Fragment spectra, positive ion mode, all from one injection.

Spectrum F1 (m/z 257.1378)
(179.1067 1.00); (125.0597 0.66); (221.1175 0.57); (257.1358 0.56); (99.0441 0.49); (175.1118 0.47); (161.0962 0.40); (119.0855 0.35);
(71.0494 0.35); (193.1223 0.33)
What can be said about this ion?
No annotation. Observed at 201 s.

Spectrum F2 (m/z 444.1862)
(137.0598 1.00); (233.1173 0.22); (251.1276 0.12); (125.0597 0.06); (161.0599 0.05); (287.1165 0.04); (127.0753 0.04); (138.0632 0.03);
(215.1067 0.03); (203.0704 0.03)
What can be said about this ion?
C20H30NO10+; most likely C20H26O10 as [M+NH4]+. No structure assigned. Class: Organooxygen compounds. Confidence 0.97. Observed at 200 s.
Peaks: 125.0597 C7H9O2+; 137.0598 C8H9O2+; 161.0599 C10H9O2+; 233.1173 C14H17O3+; 251.1276 C14H19O4+

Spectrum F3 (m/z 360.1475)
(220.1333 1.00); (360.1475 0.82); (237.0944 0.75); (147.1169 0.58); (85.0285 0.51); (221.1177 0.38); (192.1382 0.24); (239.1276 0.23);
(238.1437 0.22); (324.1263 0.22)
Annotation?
C16H26NO6S+; most likely C16H25NO6S as [M+H]+. No structure assigned. Confidence 0.79. Observed at 199 s.
Peaks: 85.0285 C4H5O2+; 147.1169 C11H15+; 192.1382 C12H18NO+; 220.1333 C13H18NO2+; 221.1177 C13H17O3+; 237.0944 C13H17O2S+; 238.1437 C13H20NO3+; 239.1276 C13H19O4+; 324.1263 C16H22NO4S+ loss of 2 H2O; 360.1475 C16H26NO6S+ precursor

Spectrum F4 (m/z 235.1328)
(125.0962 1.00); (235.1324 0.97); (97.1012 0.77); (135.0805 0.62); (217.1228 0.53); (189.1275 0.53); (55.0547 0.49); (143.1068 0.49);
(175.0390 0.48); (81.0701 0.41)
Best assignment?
Ion formula C14H19O3+; adduct and structure open. Confidence 0.99. Observed at 200 s.
Peaks: 55.0547 C4H7+; 81.0701 C6H9+; 97.1012 C7H13+; 125.0962 C8H13O+; 135.0805 C9H11O+; 143.1068 C8H15O2+ loss of C6H4O; 189.1275 C13H17O+ loss of CH2O2; 217.1228 C14H17O2+ loss of H2O; 235.1324 C14H19O3+ precursor

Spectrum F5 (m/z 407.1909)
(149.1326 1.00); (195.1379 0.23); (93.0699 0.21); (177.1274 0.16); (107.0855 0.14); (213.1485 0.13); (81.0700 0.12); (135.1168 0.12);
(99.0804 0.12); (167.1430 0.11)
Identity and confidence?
Ion formula C18H31O10+; adduct and structure open. Confidence 0.99. Observed at 198 s.
Peaks: 81.0700 C6H9+; 93.0699 C7H9+; 99.0804 C6H11O+; 107.0855 C8H11+; 135.1168 C10H15+; 149.1326 C11H17+; 167.1430 C11H19O+; 177.1274 C12H17O+; 195.1379 C12H19O2+; 213.1485 C12H21O3+

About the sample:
Source: Homo sapiens
MS platform: Q Exactive
Method: C18 RP-UHPLC, positive mode, Q Exactive
Material: urine
Title: IIN - Seed Urine Data
